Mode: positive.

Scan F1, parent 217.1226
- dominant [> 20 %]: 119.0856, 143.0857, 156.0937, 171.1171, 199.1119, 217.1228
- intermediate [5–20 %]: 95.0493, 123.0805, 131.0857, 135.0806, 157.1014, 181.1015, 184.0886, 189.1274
Ion formula C14H17O2+; adduct and structure open. (p = 1.00). Observed at 8.2 min.
Fragment ions: 95.0493 C6H7O+; 119.0856 C9H11+; 123.0805 C8H11O+; 131.0857 C10H11+; 135.0806 C9H11O+; 143.0857 C11H11+; 156.0937 C12H12+•; 157.1014 C12H13+; 171.1171 C13H15+; 181.1015 C14H13+; 184.0886 C13H12O+•; 189.1274 C13H17O+; 199.1119 C14H15O+; 217.1228 precursor

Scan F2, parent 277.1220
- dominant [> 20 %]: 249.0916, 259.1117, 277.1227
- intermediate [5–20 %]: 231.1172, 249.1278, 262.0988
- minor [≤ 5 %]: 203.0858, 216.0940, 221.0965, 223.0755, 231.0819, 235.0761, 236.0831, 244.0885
Ion formula C19H17O2+; adduct and structure open. (p = 1.00). Observed at 8.4 min.
Fragment ions: 203.0858 C16H11+; 221.0965 C16H13O+; 223.0755 C15H11O2+; 231.1172 C18H15+; 235.0761 C16H11O2+; 236.0831 C16H12O2+•; 244.0885 C18H12O+•; 249.0916 C17H13O2+; 249.1278 C18H17O+; 259.1117 C19H15O+; 262.0988 C18H14O2+•; 277.1227 precursor
Ranked candidates for C19H18O3 [M+H-H2O]+: 0.06 CC12c3ccc4c(c3C(=O)c3occ(c31)CCC2O)CCC4; 0.04 O=C1C=CCCc2ccc(O)c(c2)-c2cc(ccc2O)CC1; 0.90 other

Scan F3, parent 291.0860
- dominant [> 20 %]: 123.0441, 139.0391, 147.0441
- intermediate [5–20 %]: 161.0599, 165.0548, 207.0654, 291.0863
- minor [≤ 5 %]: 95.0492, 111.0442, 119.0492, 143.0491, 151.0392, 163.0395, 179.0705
Level 2: epicatechin | C15H14O6 | [M+H]+ | Oc1cc(O)c2c(c1)OC(c1ccc(O)c(O)c1)C(O)C2 The isomer 3`,4,4`,5,7-Pentahydroxyflavan (Oc1cc(O)c2c(c1)OC(c1ccc(O)c(O)c1)CC2O) fits about as well. Belongs to Phenylpropanoids and polyketides / Flavonoids. Observed at 8.2 min.
Fragment ions: 95.0492 C6H7O+; 111.0442 C6H7O2+; 119.0492 C8H7O+; 123.0441 C7H7O2+; 139.0391 C7H7O3+; 143.0491 C10H7O+; 147.0441 C9H7O2+; 151.0392 C8H7O3+; 161.0599 C10H9O2+; 163.0395 C9H7O3+; 165.0548 C9H9O3+; 179.0705 C10H11O3+; 207.0654 C11H11O4+; 291.0863 precursor

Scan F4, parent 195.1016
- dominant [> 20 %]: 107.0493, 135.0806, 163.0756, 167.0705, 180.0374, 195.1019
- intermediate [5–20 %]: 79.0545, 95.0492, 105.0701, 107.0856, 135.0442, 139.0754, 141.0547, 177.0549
Ion formula C11H15O3+; adduct and structure open. (p = 1.00). Observed at 8.1 min.
Fragment ions: 79.0545 C6H7+; 95.0492 C6H7O+; 105.0701 C8H9+; 107.0493 C7H7O+; 107.0856 C8H11+; 135.0442 C8H7O2+; 135.0806 C9H11O+; 139.0754 C8H11O2+; 141.0547 C7H9O3+; 163.0756 C10H11O2+; 167.0705 C9H11O3+; 195.1019 precursor

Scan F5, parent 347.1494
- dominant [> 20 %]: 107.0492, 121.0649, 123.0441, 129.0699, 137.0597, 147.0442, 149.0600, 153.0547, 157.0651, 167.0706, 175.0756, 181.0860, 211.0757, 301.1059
Ion formula C19H23O6+; adduct and structure open. (p = 1.00). Observed at 8.2 min.
Fragment ions: 107.0492 C7H7O+; 121.0649 C8H9O+; 123.0441 C7H7O2+; 129.0699 C10H9+; 137.0597 C8H9O2+; 147.0442 C9H7O2+; 149.0600 C9H9O2+; 153.0547 C8H9O3+; 157.0651 C11H9O+; 167.0706 C9H11O3+; 175.0756 C11H11O2+; 181.0860 C10H13O3+; 211.0757 C14H11O2+

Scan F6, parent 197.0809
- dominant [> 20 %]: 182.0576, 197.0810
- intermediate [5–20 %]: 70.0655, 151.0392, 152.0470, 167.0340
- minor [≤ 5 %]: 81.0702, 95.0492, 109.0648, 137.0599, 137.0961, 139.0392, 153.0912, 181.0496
Ion formula C10H13O4+; adduct and structure open. (p = 1.00). Observed at 8.0 min.
Fragment ions: 95.0492 C6H7O+; 137.0599 C8H9O2+; 139.0392 C7H7O3+; 151.0392 C8H7O3+; 152.0470 C8H8O3+•; 167.0340 C8H7O4+; 182.0576 C9H10O4+•; 197.0810 precursor

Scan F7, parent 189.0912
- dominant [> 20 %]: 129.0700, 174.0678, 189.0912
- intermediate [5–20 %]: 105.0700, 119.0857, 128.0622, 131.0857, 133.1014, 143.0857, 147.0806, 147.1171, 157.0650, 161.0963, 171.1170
Ion formula C12H13O2+; adduct and structure open. (p = 1.00). Observed at 8.4 min.
Fragment ions: 105.0700 C8H9+; 119.0857 C9H11+; 128.0622 C10H8+•; 129.0700 C10H9+; 131.0857 C10H11+; 133.1014 C10H13+; 143.0857 C11H11+; 147.0806 C10H11O+; 157.0650 C11H9O+; 161.0963 C11H13O+; 174.0678 C11H10O2+•; 189.0912 precursor

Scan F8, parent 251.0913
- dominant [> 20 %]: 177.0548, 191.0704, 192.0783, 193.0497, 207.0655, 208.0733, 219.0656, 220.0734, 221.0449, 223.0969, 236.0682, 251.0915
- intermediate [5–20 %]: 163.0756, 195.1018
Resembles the [M+H-H2O]+ spectrum of 3,4,5-Trimethoxycinnamic acid (COc1cc(C=CC(=O)O)cc(OC)c1OC, m/z 221.0808); the precursor differs by +CH2O. 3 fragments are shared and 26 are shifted. That gives C13H15O5+. Treat the relationship as a lead only. Observed at 8.0 min.
Fragment ions: 163.0756 C10H11O2+; 177.0548 C10H9O3+; 191.0704 C11H11O3+; 192.0783 C11H12O3+•; 193.0497 C10H9O4+; 207.0655 C11H11O4+; 208.0733 C11H12O4+•; 219.0656 C12H11O4+; 220.0734 C12H12O4+•; 221.0449 C11H9O5+; 223.0969 C12H15O4+; 236.0682 C12H12O5+•; 251.0915 precursor

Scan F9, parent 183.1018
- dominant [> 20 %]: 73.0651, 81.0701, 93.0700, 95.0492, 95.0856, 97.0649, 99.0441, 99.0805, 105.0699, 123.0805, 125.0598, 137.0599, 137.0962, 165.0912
Ion formula C10H15O3+; adduct and structure open. (p = 1.00). Observed at 8.3 min.
Fragment ions: 73.0651 C4H9O+; 81.0701 C6H9+; 93.0700 C7H9+; 95.0492 C6H7O+; 95.0856 C7H11+; 97.0649 C6H9O+; 99.0441 C5H7O2+; 99.0805 C6H11O+; 105.0699 C8H9+; 123.0805 C8H11O+; 125.0598 C7H9O2+; 137.0599 C8H9O2+; 137.0962 C9H13O+; 165.0912 C10H13O2+

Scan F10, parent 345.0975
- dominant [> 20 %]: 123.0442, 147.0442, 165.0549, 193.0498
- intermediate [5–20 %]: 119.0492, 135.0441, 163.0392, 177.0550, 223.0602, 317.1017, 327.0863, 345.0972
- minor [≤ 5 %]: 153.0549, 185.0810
Ion formula C18H17O7+; adduct and structure open. (p = 1.00). Observed at 8.0 min.
Fragment ions: 119.0492 C8H7O+; 123.0442 C7H7O2+; 135.0441 C8H7O2+; 147.0442 C9H7O2+; 153.0549 C8H9O3+; 163.0392 C9H7O3+; 165.0549 C9H9O3+; 177.0550 C10H9O3+; 193.0498 C10H9O4+; 223.0602 C11H11O5+; 317.1017 C17H17O6+; 327.0863 C18H15O6+; 345.0972 precursor

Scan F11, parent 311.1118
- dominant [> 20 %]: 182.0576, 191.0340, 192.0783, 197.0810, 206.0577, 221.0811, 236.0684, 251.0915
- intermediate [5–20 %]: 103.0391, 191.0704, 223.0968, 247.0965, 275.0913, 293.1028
Ion formula C15H19O7+; adduct and structure open. (p = 0.99). Observed at 8.0 min.
Fragment ions: 103.0391 C4H7O3+; 182.0576 C9H10O4+•; 191.0340 C10H7O4+; 191.0704 C11H11O3+; 192.0783 C11H12O3+•; 197.0810 C10H13O4+; 206.0577 C11H10O4+•; 221.0811 C12H13O4+; 223.0968 C12H15O4+; 236.0684 C12H12O5+•; 247.0965 C14H15O4+; 251.0915 C13H15O5+; 275.0913 C15H15O5+; 293.1028 C15H17O6+

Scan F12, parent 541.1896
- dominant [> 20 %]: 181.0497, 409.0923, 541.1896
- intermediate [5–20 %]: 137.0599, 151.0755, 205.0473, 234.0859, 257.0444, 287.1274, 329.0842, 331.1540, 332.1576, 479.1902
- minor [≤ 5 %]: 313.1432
Ion C23H34NaO13+, likely [M+Na]+ of C23H34O13; structure open. (p = 1.00). Observed at 8.5 min.
Fragment ions: 137.0599 C8H9O2+; 151.0755 C9H11O2+; 181.0497 C9H9O4+; 205.0473 C9H10NaO4+; 234.0859 C11H15NaO4+•; 257.0444 C14H9O5+; 287.1274 C17H19O4+; 329.0842 C12H18NaO9+; 331.1540 C19H23O5+; 479.1902 C22H32NaO10+; 541.1896 precursor

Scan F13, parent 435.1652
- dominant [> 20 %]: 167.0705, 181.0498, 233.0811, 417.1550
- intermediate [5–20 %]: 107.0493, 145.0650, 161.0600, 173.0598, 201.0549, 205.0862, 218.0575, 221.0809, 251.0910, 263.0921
Ion C22H27O9+, likely [M+H]+ of C22H26O9; structure open. Likely class: Furanoid lignans. (p = 0.99). Observed at 8.4 min.
Fragment ions: 107.0493 C7H7O+; 145.0650 C10H9O+; 161.0600 C10H9O2+; 167.0705 C9H11O3+; 173.0598 C11H9O2+; 181.0498 C9H9O4+; 201.0549 C12H9O3+; 205.0862 C12H13O3+; 218.0575 C12H10O4+•; 221.0809 C12H13O4+; 233.0811 C13H13O4+; 251.0910 C13H15O5+; 263.0921 C14H15O5+; 417.1550 C22H25O8+
Ranked candidates for C22H26O9 [M+H]+: 0.45 Ciwujiatone, COc1cc(C(=O)C2COC(c3cc(OC)c(O)c(OC)c3)C2CO)cc(OC)c1O; 0.03 COc1cc(C2OCC3C2COC3(O)c2cc(OC)c(O)c(OC)c2)cc(OC)c1O (in silico); 0.52 other

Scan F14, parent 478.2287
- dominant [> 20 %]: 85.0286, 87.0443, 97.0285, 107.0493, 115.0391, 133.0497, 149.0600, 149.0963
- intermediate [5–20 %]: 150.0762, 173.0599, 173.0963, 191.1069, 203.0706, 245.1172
[M+NH4]+ of C21H32O11; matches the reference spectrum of CC(CCc1ccc(O)cc1)OC1OC(COC2OCC(O)(CO)C2O)C(O)C(O)C1O. Isomers are not excluded. Class: Fatty Acyls. Observed at 8.3 min.
Fragment ions: 85.0286 C4H5O2+; 87.0443 C4H7O2+; 97.0285 C5H5O2+; 107.0493 C7H7O+; 115.0391 C5H7O3+; 133.0497 C5H9O4+; 149.0600 C9H9O2+; 149.0963 C10H13O+; 150.0762 C5H12NO4+; 173.0599 C11H9O2+; 173.0963 C12H13O+; 191.1069 C12H15O2+; 203.0706 C12H11O3+; 245.1172 C15H17O3+

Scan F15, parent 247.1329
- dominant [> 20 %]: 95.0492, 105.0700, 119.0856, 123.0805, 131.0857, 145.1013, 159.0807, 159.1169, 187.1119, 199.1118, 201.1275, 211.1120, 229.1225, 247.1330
Ion formula C15H19O3+; adduct and structure open. (p = 1.00). Observed at 8.2 min.
Fragment ions: 95.0492 C6H7O+; 105.0700 C8H9+; 119.0856 C9H11+; 123.0805 C8H11O+; 131.0857 C10H11+; 145.1013 C11H13+; 159.0807 C11H11O+; 159.1169 C12H15+; 187.1119 C13H15O+; 199.1118 C14H15O+; 201.1275 C14H17O+; 211.1120 C15H15O+; 229.1225 C15H17O2+; 247.1330 precursor

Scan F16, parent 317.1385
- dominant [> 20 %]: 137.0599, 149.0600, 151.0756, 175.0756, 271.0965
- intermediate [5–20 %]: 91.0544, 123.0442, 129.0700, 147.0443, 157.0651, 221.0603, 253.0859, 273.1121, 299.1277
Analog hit: a known compound | CC(=O)OC1CCC(C)C2(C)C(OC(C)=O)c3c(C)coc3C(=O)C12 | [M+H-H2O]+ | delta -14.0157 | -CH2. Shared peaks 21, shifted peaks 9. That gives C18H21O5+. The formula is firmer than the structure. Observed at 8.3 min.
Fragment ions: 91.0544 C7H7+; 123.0442 C7H7O2+; 129.0700 C10H9+; 137.0599 C8H9O2+; 147.0443 C9H7O2+; 149.0600 C9H9O2+; 151.0756 C9H11O2+; 157.0651 C11H9O+; 175.0756 C11H11O2+; 221.0603 C15H9O2+; 253.0859 C16H13O3+; 271.0965 C16H15O4+; 273.1121 C16H17O4+; 299.1277 C18H19O4+

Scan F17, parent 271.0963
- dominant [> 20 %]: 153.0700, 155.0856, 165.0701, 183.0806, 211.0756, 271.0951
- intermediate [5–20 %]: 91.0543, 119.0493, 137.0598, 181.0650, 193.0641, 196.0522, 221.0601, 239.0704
C16H14O4, [M+H]+: Dalbergione, 4-Methoxy-4'-Hydroxy- or an isomer (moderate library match). O(C)C1=CC(=O)C(C(C=C)c2ccc(O)cc2)=CC1=O. Observed at 8.4 min.
Fragment ions: 153.0700 C12H9+; 155.0856 C12H11+; 165.0701 C13H9+; 181.0650 C13H9O+; 183.0806 C13H11O+; 193.0641 C14H9O+; 211.0756 C14H11O2+; 221.0601 C15H9O2+; 239.0704 C15H11O3+; 271.0951 precursor

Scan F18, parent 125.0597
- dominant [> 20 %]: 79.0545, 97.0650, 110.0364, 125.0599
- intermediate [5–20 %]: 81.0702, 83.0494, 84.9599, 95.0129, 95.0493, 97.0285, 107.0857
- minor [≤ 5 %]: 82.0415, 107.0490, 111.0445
Ion formula C7H9O2+; adduct and structure open. (p = 1.00). Observed at 8.1 min.
Fragment ions: 79.0545 C6H7+; 81.0702 C6H9+; 83.0494 C5H7O+; 95.0129 C5H3O2+; 95.0493 C6H7O+; 97.0285 C5H5O2+; 97.0650 C6H9O+; 110.0364 C6H6O2+•; 125.0599 precursor

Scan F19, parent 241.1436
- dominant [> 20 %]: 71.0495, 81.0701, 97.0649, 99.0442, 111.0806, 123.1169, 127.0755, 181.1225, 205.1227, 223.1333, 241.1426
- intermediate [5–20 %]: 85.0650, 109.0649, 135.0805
Ion formula C13H21O4+; adduct and structure open. (p = 0.99). Observed at 8.4 min.
Fragment ions: 71.0495 C4H7O+; 81.0701 C6H9+; 85.0650 C5H9O+; 97.0649 C6H9O+; 99.0442 C5H7O2+; 109.0649 C7H9O+; 111.0806 C7H11O+; 123.1169 C9H15+; 127.0755 C7H11O2+; 135.0805 C9H11O+; 181.1225 C11H17O2+; 205.1227 C13H17O2+; 223.1333 C13H19O3+; 241.1426 precursor
Ranked candidates for C13H20O4 [M+H]+: 0.10 tridecane-2,5,8,11-tetrone, CCC(=O)CCC(=O)CCC(=O)CCC(C)=O; 0.06 tridecane-2,5,8,12-tetrone, CC(=O)CCCC(=O)CCC(=O)CCC(C)=O; 0.06 tridecane-2,5,9,12-tetrone, CC(=O)CCC(=O)CCCC(=O)CCC(C)=O; 0.78 other

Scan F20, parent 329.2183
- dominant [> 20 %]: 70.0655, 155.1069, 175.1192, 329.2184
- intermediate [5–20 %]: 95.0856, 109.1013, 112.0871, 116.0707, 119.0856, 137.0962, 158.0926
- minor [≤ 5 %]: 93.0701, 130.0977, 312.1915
Ion C15H29N4O4+, likely [M+H]+ of C15H28N4O4; structure open. Likely class: Carboxylic acids and derivatives. (p = 0.98). Observed at 8.2 min.
Fragment ions: 70.0655 C4H8N+; 93.0701 C7H9+; 95.0856 C7H11+; 109.1013 C8H13+; 112.0871 C5H10N3+; 116.0707 C5H10NO2+; 119.0856 C9H11+; 130.0977 C5H12N3O+; 137.0962 C9H13O+; 155.1069 C9H15O2+; 158.0926 C6H12N3O2+; 175.1192 C6H15N4O2+; 312.1915 C15H26N3O4+; 329.2184 precursor

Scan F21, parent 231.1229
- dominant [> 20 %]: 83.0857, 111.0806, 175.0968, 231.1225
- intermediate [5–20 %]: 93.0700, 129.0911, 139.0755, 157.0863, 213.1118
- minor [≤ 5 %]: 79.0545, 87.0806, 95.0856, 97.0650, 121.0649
Ion formula C11H19O5+; adduct and structure open. (p = 0.99). Observed at 8.5 min.
Fragment ions: 83.0857 C6H11+; 93.0700 C7H9+; 111.0806 C7H11O+; 121.0649 C8H9O+; 129.0911 C7H13O2+; 139.0755 C8H11O2+; 157.0863 C8H13O3+; 175.0968 C8H15O4+; 213.1118 C11H17O4+; 231.1225 precursor
Ranked candidates for C11H18O5 [M+H]+: 0.24 8-(oxiran-2-ylmethoxy)-8-oxooctanoic acid, O=C(O)CCCCCCC(=O)OCC1CO1; 0.03 O=C1CCCCCCC(=O)OC(CO)CO1 (in silico); 0.73 other

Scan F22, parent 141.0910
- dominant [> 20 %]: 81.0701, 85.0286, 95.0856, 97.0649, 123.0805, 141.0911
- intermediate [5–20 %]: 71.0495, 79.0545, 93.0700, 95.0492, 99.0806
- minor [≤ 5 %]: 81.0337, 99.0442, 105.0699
Ion formula C8H13O2+; adduct and structure open. (p = 1.00). Observed at 8.0 min.
Fragment ions: 71.0495 C4H7O+; 79.0545 C6H7+; 81.0701 C6H9+; 85.0286 C4H5O2+; 93.0700 C7H9+; 95.0492 C6H7O+; 95.0856 C7H11+; 97.0649 C6H9O+; 99.0806 C6H11O+; 123.0805 C8H11O+; 141.0911 precursor
Ranked candidates: 0.11 3-(oxan-2-yl)propanoic acid, O=C(O)CCC1CCCCO1 as [M+H-H2O]+; 0.10 Dimedone, CC1(C)CC(=O)CC(=O)C1 as [M+H]+; 0.06 5-(1-hydroxy-2-methylpropyl)oxolan-2-one, CC(C)C(O)C1CCC(=O)O1 as [M+H-H2O]+; 0.73 other

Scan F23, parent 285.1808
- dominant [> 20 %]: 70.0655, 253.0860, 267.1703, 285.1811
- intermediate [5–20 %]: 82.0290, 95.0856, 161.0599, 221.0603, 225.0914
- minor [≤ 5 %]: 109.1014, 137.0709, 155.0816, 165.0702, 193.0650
Ion formula C14H25N2O4+; adduct and structure open. (p = 0.94). Observed at 8.2 min.
Fragment ions: 70.0655 C4H8N+; 82.0290 C4H4NO+; 95.0856 C7H11+; 137.0709 C7H9N2O+; 155.0816 C7H11N2O2+; 267.1703 C14H23N2O3+; 285.1811 precursor

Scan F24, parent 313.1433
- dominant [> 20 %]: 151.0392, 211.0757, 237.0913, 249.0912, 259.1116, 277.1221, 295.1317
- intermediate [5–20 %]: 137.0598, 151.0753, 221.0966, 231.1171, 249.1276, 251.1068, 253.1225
Ion formula C19H21O4+; adduct and structure open. (p = 1.00). Observed at 8.4 min.
Fragment ions: 137.0598 C8H9O2+; 151.0392 C8H7O3+; 151.0753 C9H11O2+; 211.0757 C14H11O2+; 221.0966 C16H13O+; 231.1171 C18H15+; 237.0913 C16H13O2+; 249.0912 C17H13O2+; 249.1276 C18H17O+; 251.1068 C17H15O2+; 253.1225 C17H17O2+; 259.1116 C19H15O+; 277.1221 C19H17O2+

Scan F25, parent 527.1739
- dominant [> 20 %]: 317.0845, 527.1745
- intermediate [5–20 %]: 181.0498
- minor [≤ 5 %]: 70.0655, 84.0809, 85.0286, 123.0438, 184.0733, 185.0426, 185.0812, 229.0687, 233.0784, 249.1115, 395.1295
No confident match or formula. Observed at 8.4 min.

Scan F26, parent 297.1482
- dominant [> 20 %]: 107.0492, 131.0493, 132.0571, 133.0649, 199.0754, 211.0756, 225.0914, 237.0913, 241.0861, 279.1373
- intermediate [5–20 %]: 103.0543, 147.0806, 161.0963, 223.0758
Ion formula C19H21O3+; adduct and structure open. (p = 1.00). Observed at 8.4 min.
Fragment ions: 103.0543 C8H7+; 107.0492 C7H7O+; 131.0493 C9H7O+; 132.0571 C9H8O+•; 133.0649 C9H9O+; 147.0806 C10H11O+; 161.0963 C11H13O+; 199.0754 C13H11O2+; 211.0756 C14H11O2+; 223.0758 C15H11O2+; 225.0914 C15H13O2+; 237.0913 C16H13O2+; 241.0861 C15H13O3+; 279.1373 C19H19O2+

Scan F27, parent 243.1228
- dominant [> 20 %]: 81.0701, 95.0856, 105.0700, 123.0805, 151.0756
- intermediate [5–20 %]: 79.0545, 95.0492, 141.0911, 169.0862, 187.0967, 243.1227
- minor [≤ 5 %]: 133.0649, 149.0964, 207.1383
Ion formula C12H19O5+; adduct and structure open. (p = 0.99). Observed at 8.4 min.
Fragment ions: 79.0545 C6H7+; 81.0701 C6H9+; 95.0492 C6H7O+; 95.0856 C7H11+; 105.0700 C8H9+; 123.0805 C8H11O+; 141.0911 C8H13O2+; 151.0756 C9H11O2+; 169.0862 C9H13O3+; 187.0967 C9H15O4+; 243.1227 precursor

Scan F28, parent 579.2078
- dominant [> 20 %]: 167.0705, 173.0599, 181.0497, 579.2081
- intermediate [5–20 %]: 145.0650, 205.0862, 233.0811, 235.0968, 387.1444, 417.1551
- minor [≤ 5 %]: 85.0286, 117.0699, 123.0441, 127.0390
Ion formula C28H35O13+; adduct and structure open. Likely class: Lignan glycosides. (p = 1.00). Observed at 8.5 min.
Fragment ions: 123.0441 C7H7O2+; 145.0650 C10H9O+; 167.0705 C9H11O3+; 173.0599 C11H9O2+; 181.0497 C9H9O4+; 205.0862 C12H13O3+; 233.0811 C13H13O4+; 235.0968 C13H15O4+; 387.1444 C21H23O7+; 417.1551 C22H25O8+; 579.2081 precursor
Ranked candidates for C28H36O14 [M+H-H2O]+: 0.15 COc1cc(C2OCC3(OC4OC(CO)C(O)C(O)C4O)C(c4cc(OC)c(O)c(OC)c4)OCC23)cc(OC)c1O; 0.85 other

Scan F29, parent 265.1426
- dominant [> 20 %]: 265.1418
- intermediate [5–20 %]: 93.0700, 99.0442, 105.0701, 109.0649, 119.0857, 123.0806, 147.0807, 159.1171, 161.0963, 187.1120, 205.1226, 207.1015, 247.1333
No confident match or formula. Observed at 8.4 min.

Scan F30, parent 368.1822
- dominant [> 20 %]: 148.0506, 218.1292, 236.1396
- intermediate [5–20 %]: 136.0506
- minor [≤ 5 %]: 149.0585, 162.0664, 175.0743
Ion C17H26N3O6+, likely [M+H]+ of C17H25N3O6; structure open. (p = 0.97). Observed at 8.5 min.
Fragment ions: 136.0506 C6H6N3O+; 148.0506 C7H6N3O+; 218.1292 C12H16N3O+; 236.1396 C12H18N3O2+
Ranked candidates for C17H25N3O6 [M+H]+: 0.15 CCCCCC(O)c1cnc2ccn(C3OC(CO)C(O)C3O)c(=O)n12 (in silico); 0.85 other

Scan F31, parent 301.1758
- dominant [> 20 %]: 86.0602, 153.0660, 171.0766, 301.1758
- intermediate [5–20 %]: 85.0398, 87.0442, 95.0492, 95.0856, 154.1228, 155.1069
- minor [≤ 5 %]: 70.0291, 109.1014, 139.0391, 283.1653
Best formula C14H24N2O5 as [M+H]+; not identified further. Observed at 8.2 min.
Fragment ions: 70.0291 C3H4NO+; 85.0398 C3H5N2O+; 86.0602 C4H8NO+; 87.0442 C4H7O2+; 95.0492 C6H7O+; 95.0856 C7H11+; 109.1014 C8H13+; 139.0391 C7H7O3+; 153.0660 C7H9N2O2+; 154.1228 C9H16NO+; 155.1069 C9H15O2+; 171.0766 C7H11N2O3+; 283.1653 C14H23N2O4+; 301.1758 precursor

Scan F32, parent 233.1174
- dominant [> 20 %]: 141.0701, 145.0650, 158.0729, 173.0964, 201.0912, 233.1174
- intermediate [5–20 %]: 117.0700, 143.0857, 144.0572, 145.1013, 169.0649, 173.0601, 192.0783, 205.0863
Ion formula C14H17O3+; adduct and structure open. (p = 1.00). Observed at 8.4 min.
Fragment ions: 117.0700 C9H9+; 141.0701 C11H9+; 143.0857 C11H11+; 144.0572 C10H8O+•; 145.0650 C10H9O+; 145.1013 C11H13+; 158.0729 C11H10O+•; 169.0649 C12H9O+; 173.0601 C11H9O2+; 173.0964 C12H13O+; 192.0783 C11H12O3+•; 201.0912 C13H13O2+; 205.0863 C12H13O3+; 233.1174 precursor

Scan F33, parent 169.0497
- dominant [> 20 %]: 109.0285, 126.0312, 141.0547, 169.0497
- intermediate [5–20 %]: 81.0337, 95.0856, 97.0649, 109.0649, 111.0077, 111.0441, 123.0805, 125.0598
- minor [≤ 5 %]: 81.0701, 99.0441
Ion C8H9O4+, likely [M+H]+ of C8H8O4; structure open. (p = 0.82). Observed at 8.4 min.
Fragment ions: 81.0337 C5H5O+; 81.0701 C6H9+; 97.0649 C6H9O+; 99.0441 C5H7O2+; 109.0285 C6H5O2+; 111.0077 C5H3O3+; 111.0441 C6H7O2+; 125.0598 C7H9O2+; 126.0312 C6H6O3+•; 141.0547 C7H9O3+; 169.0497 precursor
Ranked candidates for C8H8O4 [M+H]+: 0.30 2,6-Dimethoxyquinone, COC1=CC(=O)C=C(OC)C1=O; 0.17 2,5-Dimethoxy-1,4-benzoquinone, COC1=CC(=O)C(OC)=CC1=O; 0.09 4,5-dimethoxycyclohexa-3,5-diene-1,2-dione, COC1=CC(=O)C(=O)C=C1OC; 0.05 3,5-dimethoxycyclohexa-3,5-diene-1,2-dione, COC1=CC(=O)C(=O)C(OC)=C1; 0.39 other

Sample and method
Sample origin: Solanum lycopersicum
Acquired on: Q Exactive
Preparation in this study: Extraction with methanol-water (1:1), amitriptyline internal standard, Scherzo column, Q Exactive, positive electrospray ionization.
Extract: methanol-water (1:1)
Material: Locular Tissue
Method: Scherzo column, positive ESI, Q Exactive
Dataset: Tomato Endophyte Positive Mode
Repository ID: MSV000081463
